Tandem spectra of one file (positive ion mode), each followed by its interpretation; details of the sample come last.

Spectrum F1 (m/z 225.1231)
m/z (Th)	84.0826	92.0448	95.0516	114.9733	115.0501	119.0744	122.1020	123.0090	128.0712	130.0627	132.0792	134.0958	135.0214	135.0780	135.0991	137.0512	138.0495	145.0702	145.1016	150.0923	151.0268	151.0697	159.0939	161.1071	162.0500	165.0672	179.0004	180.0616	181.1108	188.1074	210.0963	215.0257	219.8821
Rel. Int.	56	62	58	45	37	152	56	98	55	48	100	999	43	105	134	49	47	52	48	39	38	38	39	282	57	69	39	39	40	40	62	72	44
ann	-	-	-	-	-	-	-	-	C6H10NO2+ (C5H7NO lost)	-	-	C9H12N+ (C2H5NO3 lost)	-	-	-	-	-	-	-	-	-	-	-	C10H13N2+ (CH2O2 + H2O lost)	-	-	-	-	-	-	-	-	-
Annotation: Composition C11H17N2O3+; not identified further. Retention 1.1 min.

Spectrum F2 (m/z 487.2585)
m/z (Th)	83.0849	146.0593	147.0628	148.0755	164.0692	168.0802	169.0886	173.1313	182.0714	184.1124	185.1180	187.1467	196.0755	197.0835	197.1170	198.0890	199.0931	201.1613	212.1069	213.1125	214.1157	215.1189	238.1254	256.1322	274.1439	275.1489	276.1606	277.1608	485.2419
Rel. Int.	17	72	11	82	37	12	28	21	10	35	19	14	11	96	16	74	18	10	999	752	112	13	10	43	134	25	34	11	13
ann	-	C9H8NO+	-	C9H10NO+	-	-	-	-	-	-	-	-	-	-	-	-	-	-	C14H14NO+	C11H17O4+	-	-	-	C16H18NO2+	C16H20NO3+	-	-	-	-
Annotation: Composition C30H35N2O4+; not identified further. Retention 5.4 min.

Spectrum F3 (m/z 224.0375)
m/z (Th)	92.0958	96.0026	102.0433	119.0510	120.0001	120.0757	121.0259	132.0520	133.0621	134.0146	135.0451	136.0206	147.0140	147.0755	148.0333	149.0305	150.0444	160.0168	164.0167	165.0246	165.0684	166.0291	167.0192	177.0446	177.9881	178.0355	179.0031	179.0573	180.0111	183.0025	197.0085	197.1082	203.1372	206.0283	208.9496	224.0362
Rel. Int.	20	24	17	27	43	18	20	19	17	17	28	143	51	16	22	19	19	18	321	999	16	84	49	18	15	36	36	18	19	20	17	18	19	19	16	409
ann	-	-	-	-	-	-	-	-	-	-	-	C7H6NS+ (C3H4O3 lost)	-	-	-	-	-	-	C8H6NOS+ (C2H4O2 lost)	C8H7NOS+•	-	-	-	-	-	-	-	-	-	-	-	-	-	-	-	C10H10NO3S+ precursor
Annotation: C10H10NO3S+; most likely C10H9NO3S as [M+H]+. No structure assigned. Retention 3.2 min.

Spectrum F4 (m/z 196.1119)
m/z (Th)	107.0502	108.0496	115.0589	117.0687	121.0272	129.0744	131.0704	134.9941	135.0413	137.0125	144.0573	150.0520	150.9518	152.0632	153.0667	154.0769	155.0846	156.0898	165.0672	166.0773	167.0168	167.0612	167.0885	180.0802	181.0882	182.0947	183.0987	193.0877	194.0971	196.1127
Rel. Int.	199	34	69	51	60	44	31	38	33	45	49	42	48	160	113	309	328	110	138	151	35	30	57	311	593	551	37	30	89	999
ann	-	-	-	C9H9+ (C5H5N lost)	-	-	-	-	-	-	-	-	-	-	-	C12H10+•	C12H11+ (C2H3N lost)	-	-	C13H10+•	-	-	-	C13H10N+ (CH4 lost)	C13H11N+•	-	-	-	-	C14H14N+ precursor
Annotation: Composition C14H14N+; not identified further. Retention 5.7 min.

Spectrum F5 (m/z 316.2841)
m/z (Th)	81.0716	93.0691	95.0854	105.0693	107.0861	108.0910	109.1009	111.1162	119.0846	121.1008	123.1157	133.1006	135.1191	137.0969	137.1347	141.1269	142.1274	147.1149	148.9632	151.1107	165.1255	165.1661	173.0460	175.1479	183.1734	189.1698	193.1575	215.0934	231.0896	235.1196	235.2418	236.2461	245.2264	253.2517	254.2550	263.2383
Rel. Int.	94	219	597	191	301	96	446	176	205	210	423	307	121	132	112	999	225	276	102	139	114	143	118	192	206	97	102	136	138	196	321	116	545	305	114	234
ann	-	C7H9+	C7H11+	C8H9+	C8H11+	-	C8H13+	C8H15+	C9H11+	C9H13+	C9H15+	C10H13+	-	C9H13O+	-	C9H17O+	-	-	-	C10H15O+	-	-	-	-	C12H23O+	-	-	-	-	-	C17H31+ (CH7NO3 lost)	-	C18H29+ (H9NO3 lost)	C17H33O+ (CH5NO2 lost)	-	-
Annotation: C18H38NO3+; most likely C18H34O3 as [M+NH4]+. No structure assigned. Likely class: Fatty Acyls. Retention 7.3 min.
Structure candidates for C18H34O3 [M+NH4]+, most likely first: 10-Oxooctadecanoic acid, CCCCCCCCC(=O)CCCCCCCCC(=O)O 48% | 9-Oxooctadecanoic acid, CCCCCCCCCC(=O)CCCCCCCC(=O)O 3% | something else 49%

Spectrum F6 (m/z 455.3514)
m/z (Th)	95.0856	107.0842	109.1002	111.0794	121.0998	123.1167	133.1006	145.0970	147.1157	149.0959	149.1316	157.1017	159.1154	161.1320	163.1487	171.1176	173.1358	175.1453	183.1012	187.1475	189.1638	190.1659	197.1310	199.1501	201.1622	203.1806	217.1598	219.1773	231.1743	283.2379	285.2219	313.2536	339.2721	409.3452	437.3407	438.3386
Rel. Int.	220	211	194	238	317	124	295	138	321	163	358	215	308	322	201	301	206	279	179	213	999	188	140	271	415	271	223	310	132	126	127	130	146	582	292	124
ann	C7H11+	-	C8H13+	C7H11O+	-	C9H15+	C10H13+	-	C11H15+	C10H13O+	C11H17+	C12H13+	-	C12H17+	C12H19+	-	-	-	C10H15O3+	C14H19+	C14H21+	-	-	-	-	-	-	-	C16H23O+	-	C20H29O+	-	-	C29H45O+ (CH2O2 lost)	C30H45O2+ (H2O lost)	-
Annotation: Composition C30H47O3+; not identified further. Likely class: Prenol lipids. Retention 6.9 min.
Structure candidates for C30H46O3 [M+H]+, most likely first: 3-Hydroxy-11-ursen-28,13-olide, CC1CCC23CCC4(C)C5(C)CCC6C(C)(C)C(O)CCC6(C)C5C=CC4(OC2=O)C3C1C 16% | Betulonic acid, C=C(C)C1CCC2(C(=O)O)CCC3(C)C(CCC4C5(C)CCC(=O)C(C)(C)C5CCC43C)C12 3% | something else 81%

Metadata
Source: Mus musculus
MS platform: impact
Extract: methanol-water (1:1)
Material: caecum tissue
Health: healthy
Method: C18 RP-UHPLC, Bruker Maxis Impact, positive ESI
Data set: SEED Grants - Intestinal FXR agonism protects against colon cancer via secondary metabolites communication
